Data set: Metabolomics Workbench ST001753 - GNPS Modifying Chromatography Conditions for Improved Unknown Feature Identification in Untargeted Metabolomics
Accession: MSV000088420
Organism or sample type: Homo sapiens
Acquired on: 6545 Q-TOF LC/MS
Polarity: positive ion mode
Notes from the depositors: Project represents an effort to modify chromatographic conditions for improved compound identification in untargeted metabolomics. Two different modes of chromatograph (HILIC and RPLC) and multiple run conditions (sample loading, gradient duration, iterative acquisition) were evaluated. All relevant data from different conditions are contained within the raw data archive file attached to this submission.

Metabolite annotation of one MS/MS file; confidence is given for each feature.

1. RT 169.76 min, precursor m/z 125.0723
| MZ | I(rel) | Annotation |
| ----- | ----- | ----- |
| 42.034 | 1000 | C2H4N+ loss of C4H5NO |
| 43.018 | 67 | C2H3O+ loss of C4H6N2 |
| 43.036 | 128 |  |
| 44.014 | 189 | CH2NO+ loss of C5H7N |
| 59.060 | 133 | C2H7N2+ loss of C4H2O |
| 66.033 | 77 | C4H4N+ loss of C2H5NO |
| 67.015 | 47 |  |
| 69.043 | 84 |  |
| 69.069 | 122 | C5H9+ loss of CN2O |
| 79.055 | 111 |  |
| 83.061 | 129 | C4H7N2+ loss of C2H2O |
| 84.045 | 867 | C4H6NO+ loss of C2H3N |
| 93.057 | 69 |  |
| 110.036 | 52 |  |
Identity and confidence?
The ion is C6H9N2O+.

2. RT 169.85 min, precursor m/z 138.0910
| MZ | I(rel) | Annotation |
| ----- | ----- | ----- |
| 67.053 | 21 |  |
| 77.037 | 30 |  |
| 79.054 | 56 | C6H7+ loss of C2H5NO |
| 93.070 | 31 | C7H9+ loss of CH3NO |
| 94.065 | 65 | C6H8N+ loss of C2H4O |
| 95.072 | 41 |  |
| 96.081 | 109 | C6H10N+ loss of C2H2O |
| 110.095 | 23 |  |
| 120.078 | 45 |  |
| 121.088 | 597 | C8H11N+• |
| 123.065 | 54 |  |
| 138.091 | 1000 | C8H12NO+ (precursor) |
What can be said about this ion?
C8H12NO+; most likely C8H11NO as [M+H]+. No structure assigned.
Structure candidates, most likely first: 2,4,6-Trimethylpyridine 1-oxide, Cc1cc(C)[n+]([O-])c(C)c1 as [M+H]+: 0.25 | 1-hydroxy-2,4,5-trimethylpyridin-1-ium, Cc1cc(C)[n+](O)cc1C as [M]+: 0.13 | 1-hydroxy-2,3,6-trimethylpyridin-1-ium, Cc1ccc(C)[n+](O)c1C as [M]+: 0.09 | 1-hydroxy-2,3,4-trimethylpyridin-1-ium, Cc1cc[n+](O)c(C)c1C as [M]+: 0.07 | 2,3,5-trimethyl-1-oxidopyridin-1-ium, Cc1cc(C)c(C)[n+]([O-])c1 as [M+H]+: 0.04 | none of these: 0.42

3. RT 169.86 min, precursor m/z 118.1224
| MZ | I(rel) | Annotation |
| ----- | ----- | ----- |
| 44.050 | 856 | C2H6N+ loss of C4H10O |
| 45.034 | 416 | C2H5O+ loss of C4H11N |
| 46.065 | 146 | C2H8N+ loss of C4H8O |
| 58.066 | 718 | C3H8N+ loss of C3H8O |
| 59.074 | 815 |  |
| 72.081 | 1000 | C4H10N+ loss of C2H6O |
| 74.058 | 31 |  |
| 74.096 | 322 | C4H12N+ loss of C2H4O |
| 90.091 | 42 |  |
| 100.112 | 368 | C6H14N+ loss of H2O |
| 118.122 | 329 | C6H16NO+ (precursor) |
What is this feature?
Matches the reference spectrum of N,N-Diethylethanolamine. Formula C6H15NO, ion [M+H]+, structure CCN(CC)CCO. (Organic nitrogen compounds > Organonitrogen compounds)

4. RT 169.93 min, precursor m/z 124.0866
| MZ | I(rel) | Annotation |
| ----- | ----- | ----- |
| 42.034 | 519 | C2H4N+ loss of C4H6N2 |
| 43.038 | 17 |  |
| 54.034 | 17 |  |
| 66.035 | 45 | C4H4N+ loss of C2H6N2 |
| 83.061 | 522 | C4H7N2+ loss of C2H3N |
| 95.049 | 18 |  |
| 96.081 | 24 |  |
| 106.063 | 11 |  |
| 107.062 | 126 |  |
| 124.087 | 1000 | C6H10N3+ (precursor) |
What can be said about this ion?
The ion is C6H10N3+.

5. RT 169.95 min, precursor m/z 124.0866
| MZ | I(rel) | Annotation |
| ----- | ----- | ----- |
| 42.035 | 812 | C2H4N+ loss of C4H6N2 |
| 42.059 | 23 |  |
| 55.055 | 29 |  |
| 56.049 | 34 | C3H6N+ loss of C3H4N2 |
| 66.034 | 37 | C4H4N+ loss of C2H6N2 |
| 80.057 | 18 |  |
| 83.061 | 521 | C4H7N2+ loss of C2H3N |
| 95.074 | 40 |  |
| 97.029 | 28 |  |
| 106.063 | 25 |  |
| 107.061 | 135 | C6H7N2+ loss of NH3 |
| 124.087 | 1000 | C6H10N3+ (precursor) |
Identity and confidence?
The ion is C6H10N3+.

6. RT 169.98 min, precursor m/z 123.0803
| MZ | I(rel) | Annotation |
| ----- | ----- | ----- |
| 43.019 | 1000 | C2H3O+ loss of C6H8 |
| 53.037 | 108 |  |
| 55.054 | 378 | C4H7+ loss of C4H4O |
| 67.055 | 142 | C5H7+ loss of C3H4O |
| 69.068 | 60 |  |
| 79.054 | 225 | C6H7+ loss of C2H4O |
| 106.054 | 32 |  |
| 123.080 | 284 | C8H11O+ (precursor) |
What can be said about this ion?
C8H11O+; most likely C8H10O as [M+H]+. No structure assigned.
Structure candidates for C8H10O [M+H]+, most likely first: 2,3-dimethylphenol, Cc1cccc(O)c1C: 0.05 | 3,4-Xylenol, Cc1ccc(O)cc1C: 0.05 | none of these: 0.90

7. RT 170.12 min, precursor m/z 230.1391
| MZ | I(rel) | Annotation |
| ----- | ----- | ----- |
| 42.034 | 159 | C2H4N+ |
| 44.049 | 18 | C2H6N+ |
| 57.072 | 25 |  |
| 58.064 | 93 | C3H8N+ |
| 62.059 | 32 |  |
| 66.032 | 27 |  |
| 82.065 | 106 | C5H8N+ |
| 107.060 | 118 | C6H7N2+ |
| 124.086 | 338 | C6H10N3+ |
| 148.088 | 154 | C8H10N3+ loss of C4H6N2 |
| 148.176 | 19 |  |
| 149.082 | 150 | C7H9N4+ loss of C5H7N |
| 162.067 | 40 |  |
| 189.112 | 44 | C10H13N4+ loss of C2H3N |
| 213.112 | 57 | C12H13N4+ loss of NH3 |
| 230.139 | 1000 | C12H16N5+ (precursor) |
Annotation?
The ion is C12H16N5+. Likely class: Diazines.

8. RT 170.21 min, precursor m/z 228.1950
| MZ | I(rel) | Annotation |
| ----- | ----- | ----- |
| 55.055 | 376 | C4H7+ |
| 57.070 | 114 | C4H9+ |
| 67.053 | 464 |  |
| 81.069 | 160 | C6H9+ |
| 83.086 | 1000 | C6H11+ |
| 95.086 | 447 | C7H11+ |
| 97.064 | 42 | C6H9O+ |
| 99.080 | 87 | C6H11O+ |
| 109.066 | 103 |  |
| 109.101 | 448 | C8H13+ |
| 119.083 | 169 |  |
| 124.117 | 60 |  |
| 151.112 | 253 | C10H15O+ loss of C3H11NO |
| 175.150 | 29 |  |
| 192.170 | 355 |  |
| 211.184 | 191 |  |
Which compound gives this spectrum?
The ion is C13H26NO2+.

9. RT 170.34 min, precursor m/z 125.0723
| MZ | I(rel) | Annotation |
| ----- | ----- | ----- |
| 42.034 | 896 | C2H4N+ loss of C4H5NO |
| 43.018 | 119 | C2H3O+ loss of C4H6N2 |
| 43.036 | 65 |  |
| 43.054 | 123 | C3H7+ loss of C3H2N2O |
| 44.013 | 121 | CH2NO+ loss of C5H7N |
| 55.053 | 83 | C4H7+ loss of C2H2N2O |
| 56.050 | 126 | C3H6N+ loss of C3H3NO |
| 58.065 | 121 | C3H8N+ loss of C3HNO |
| 66.035 | 90 |  |
| 80.049 | 27 |  |
| 83.042 | 96 |  |
| 84.044 | 1000 | C4H6NO+ loss of C2H3N |
| 84.061 | 421 |  |
| 84.084 | 45 |  |
| 108.045 | 86 |  |
| 108.083 | 169 |  |
| 125.071 | 490 | C6H9N2O+ (precursor) |
Identity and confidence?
The ion is C6H9N2O+.

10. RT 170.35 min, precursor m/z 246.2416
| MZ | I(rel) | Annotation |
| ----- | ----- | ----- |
| 43.054 | 427 | C3H7+ |
| 57.069 | 144 | C4H9+ |
| 70.063 | 65 |  |
| 72.081 | 125 | C4H10N+ |
| 88.076 | 449 | C4H10NO+ |
| 102.087 | 46 |  |
| 106.084 | 43 |  |
| 107.058 | 269 |  |
| 136.085 | 138 |  |
| 228.193 | 56 |  |
| 229.135 | 113 |  |
| 246.243 | 1000 | C14H32NO2+ (precursor) |
Identity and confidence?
The ion is C14H32NO2+.
Structure candidates, most likely first: Myristic acid, CCCCCCCCCCCCCC(=O)O as [M+NH4]+: 0.30 | 2-[decyl(2-hydroxyethyl)amino]ethanol, CCCCCCCCCCN(CCO)CCO as [M+H]+: 0.04 | none of these: 0.66

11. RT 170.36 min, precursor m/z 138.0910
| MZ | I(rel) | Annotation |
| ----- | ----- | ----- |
| 41.039 | 67 | C3H5+ loss of C5H7NO |
| 42.034 | 61 | C2H4N+ loss of C6H8O |
| 67.054 | 124 | C5H7+ loss of C3H5NO |
| 69.071 | 47 | C5H9+ loss of C3H3NO |
| 79.055 | 35 | C6H7+ loss of C2H5NO |
| 80.051 | 34 |  |
| 91.053 | 125 | C7H7+ loss of CH5NO |
| 93.070 | 40 | C7H9+ loss of CH3NO |
| 95.072 | 111 |  |
| 97.052 | 49 |  |
| 97.065 | 42 | C6H9O+ loss of C2H3N |
| 106.066 | 48 | C7H8N+ loss of CH4O |
| 108.079 | 38 |  |
| 110.096 | 73 | C7H12N+ loss of CO |
| 120.083 | 57 |  |
| 121.088 | 825 | C8H11N+• |
| 122.059 | 52 | C7H8NO+ loss of CH4 |
| 138.091 | 1000 | C8H12NO+ (precursor) |
Which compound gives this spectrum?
C8H12NO+; most likely C8H11NO as [M+H]+. No structure assigned.
Structure candidates, most likely first: 2,4,6-Trimethylpyridine 1-oxide, Cc1cc(C)[n+]([O-])c(C)c1 as [M+H]+: 0.25 | 1-hydroxy-2,4,5-trimethylpyridin-1-ium, Cc1cc(C)[n+](O)cc1C as [M]+: 0.13 | 1-hydroxy-2,3,6-trimethylpyridin-1-ium, Cc1ccc(C)[n+](O)c1C as [M]+: 0.09 | 1-hydroxy-2,3,4-trimethylpyridin-1-ium, Cc1cc[n+](O)c(C)c1C as [M]+: 0.07 | 2,3,5-trimethyl-1-oxidopyridin-1-ium, Cc1cc(C)c(C)[n+]([O-])c1 as [M+H]+: 0.04 | none of these: 0.42

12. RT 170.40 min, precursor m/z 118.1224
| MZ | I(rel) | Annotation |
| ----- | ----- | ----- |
| 42.033 | 43 |  |
| 43.020 | 30 |  |
| 44.050 | 1000 | C2H6N+ loss of C4H10O |
| 45.034 | 501 | C2H5O+ loss of C4H11N |
| 46.066 | 123 | C2H8N+ loss of C4H8O |
| 58.066 | 752 | C3H8N+ loss of C3H8O |
| 59.074 | 846 |  |
| 72.081 | 496 | C4H10N+ loss of C2H6O |
| 74.096 | 222 | C4H12N+ loss of C2H4O |
| 88.075 | 51 |  |
| 90.091 | 42 |  |
| 100.112 | 428 | C6H14N+ loss of H2O |
| 118.122 | 285 | C6H16NO+ (precursor) |
Annotation?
[M+H]+ of C6H15NO. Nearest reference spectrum N,N-Diethylethanolamine, CCN(CC)CCO; the fit is partial, so an isomer is as likely. Belongs to Organic nitrogen compounds > Organonitrogen compounds.

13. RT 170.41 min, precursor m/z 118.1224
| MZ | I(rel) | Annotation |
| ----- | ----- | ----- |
| 42.035 | 36 |  |
| 44.050 | 717 | C2H6N+ loss of C4H10O |
| 45.034 | 360 | C2H5O+ loss of C4H11N |
| 57.936 | 30 |  |
| 58.066 | 1000 | C3H8N+ loss of C3H8O |
| 59.073 | 953 |  |
| 70.065 | 75 | C4H8N+ loss of C2H8O |
| 72.081 | 782 | C4H10N+ loss of C2H6O |
| 74.096 | 148 | C4H12N+ loss of C2H4O |
| 100.111 | 615 | C6H14N+ loss of H2O |
| 102.053 | 37 |  |
| 118.123 | 251 | C6H16NO+ (precursor) |
Best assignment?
C6H15NO, [M+H]+: N,N-Diethylethanolamine or an isomer (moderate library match). CCN(CC)CCO. (Organic nitrogen compounds > Organonitrogen compounds)

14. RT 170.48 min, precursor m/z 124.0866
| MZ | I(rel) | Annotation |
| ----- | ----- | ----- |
| 42.034 | 1000 | C2H4N+ loss of C4H6N2 |
| 53.040 | 41 |  |
| 66.033 | 149 | C4H4N+ loss of C2H6N2 |
| 83.061 | 702 | C4H7N2+ loss of C2H3N |
| 96.043 | 48 |  |
| 107.059 | 148 |  |
| 124.087 | 982 | C6H10N3+ (precursor) |
What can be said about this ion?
The ion is C6H10N3+.

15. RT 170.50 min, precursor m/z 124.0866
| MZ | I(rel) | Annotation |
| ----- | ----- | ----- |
| 42.034 | 729 | C2H4N+ loss of C4H6N2 |
| 44.022 | 37 |  |
| 66.034 | 80 | C4H4N+ loss of C2H6N2 |
| 83.060 | 558 | C4H7N2+ loss of C2H3N |
| 83.104 | 16 |  |
| 94.060 | 50 |  |
| 106.067 | 52 |  |
| 107.061 | 143 | C6H7N2+ loss of NH3 |
| 124.086 | 1000 | C6H10N3+ (precursor) |
Identity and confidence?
The ion is C6H10N3+.

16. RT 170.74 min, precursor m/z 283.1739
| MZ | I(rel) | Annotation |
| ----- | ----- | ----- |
| 40.962 | 79 |  |
| 44.050 | 44 |  |
| 45.034 | 858 | C2H5O+ |
| 89.060 | 1000 | C4H9O2+ (piece *CCOCCO) |
| 123.114 | 77 |  |
| 133.085 | 210 | C6H13O3+ (piece *CCOCCOCCO) |
| 177.088 | 218 |  |
| 247.170 | 21 |  |
| 266.106 | 29 |  |
What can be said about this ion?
C12H26O7, seen as [M+H]+; assigned to Hexaethylene glycol, OCCOCCOCCOCCOCCOCCO. Likely class: Organooxygen compounds.
Structure candidates for C12H26O7 [M+H]+, most likely first: Hexaethylene glycol, OCCOCCOCCOCCOCCOCCO: 0.95 | none of these: 0.05

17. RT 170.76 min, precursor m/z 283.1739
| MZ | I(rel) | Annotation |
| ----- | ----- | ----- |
| 45.034 | 1000 | C2H5O+ |
| 89.060 | 793 | C4H9O2+ (piece *CCOCCO) |
| 89.095 | 29 |  |
| 113.057 | 30 |  |
| 116.063 | 33 |  |
| 133.085 | 147 | C6H13O3+ (piece *CCOCCOCCO) |
| 135.119 | 34 |  |
| 159.116 | 72 |  |
| 177.087 | 75 |  |
| 247.164 | 93 |  |
| 249.081 | 41 |  |
Identity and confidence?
C12H26O7, seen as [M+H]+; assigned to Hexaethylene glycol, OCCOCCOCCOCCOCCOCCO. Likely class: Organooxygen compounds.
Structure candidates for C12H26O7 [M+H]+, most likely first: Hexaethylene glycol, OCCOCCOCCOCCOCCOCCO: 0.95 | none of these: 0.05

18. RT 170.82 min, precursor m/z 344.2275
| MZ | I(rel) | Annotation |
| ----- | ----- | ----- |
| 45.034 | 646 | C2H5O+ |
| 45.045 | 412 |  |
| 72.045 | 103 |  |
| 85.029 | 88 | C4H5O2+ |
| 89.060 | 1000 | C4H9O2+ (piece *CCOCCO) |
| 91.073 | 56 |  |
| 133.086 | 415 | C6H13O3+ (piece *CCOCCOCCO) |
| 134.091 | 78 |  |
| 151.099 | 44 |  |
| 177.108 | 119 |  |
| 178.109 | 37 |  |
| 183.100 | 67 |  |
| 210.185 | 111 | C13H24NO+ |
| 238.173 | 50 |  |
| 241.234 | 56 |  |
| 275.093 | 34 |  |
| 309.163 | 62 |  |
| 327.199 | 123 | C14H31O8+ loss of NH3 |
Best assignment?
C14H30O8, seen as [M+NH4]+; assigned to heptaethylene glycol, OCCOCCOCCOCCOCCOCCOCCO. Likely class: Organooxygen compounds.
Structure candidates for C14H30O8 [M+NH4]+, most likely first: heptaethylene glycol, OCCOCCOCCOCCOCCOCCOCCO: 0.95 | none of these: 0.05

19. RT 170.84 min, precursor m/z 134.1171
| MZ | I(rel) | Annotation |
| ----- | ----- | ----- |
| 58.065 | 78 | C3H8N+ loss of C3H8O2 |
| 64.928 | 151 |  |
| 77.037 | 69 |  |
| 86.096 | 1000 | C5H12N+ loss of CH4O2 |
| 105.952 | 39 |  |
| 107.061 | 43 |  |
| 116.103 | 51 |  |
| 134.116 | 59 | C6H16NO2+ (precursor) |
Identity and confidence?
C6H16NO2+; most likely C6H15NO2 as [M+H]+. No structure assigned.

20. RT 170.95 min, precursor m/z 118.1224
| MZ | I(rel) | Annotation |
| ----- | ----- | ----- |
| 44.050 | 1000 | C2H6N+ loss of C4H10O |
| 45.034 | 406 | C2H5O+ loss of C4H11N |
| 46.066 | 23 | C2H8N+ loss of C4H8O |
| 58.066 | 675 | C3H8N+ loss of C3H8O |
| 59.073 | 761 |  |
| 72.081 | 771 | C4H10N+ loss of C2H6O |
| 74.097 | 234 | C4H12N+ loss of C2H4O |
| 88.075 | 38 |  |
| 100.073 | 37 |  |
| 100.111 | 403 | C6H14N+ loss of H2O |
| 101.118 | 30 |  |
| 118.122 | 274 | C6H16NO+ (precursor) |
Identity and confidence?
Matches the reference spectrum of N,N-Diethylethanolamine. Formula C6H15NO, ion [M+H]+, structure CCN(CC)CCO. Class: Organic nitrogen compounds / Organonitrogen compounds.
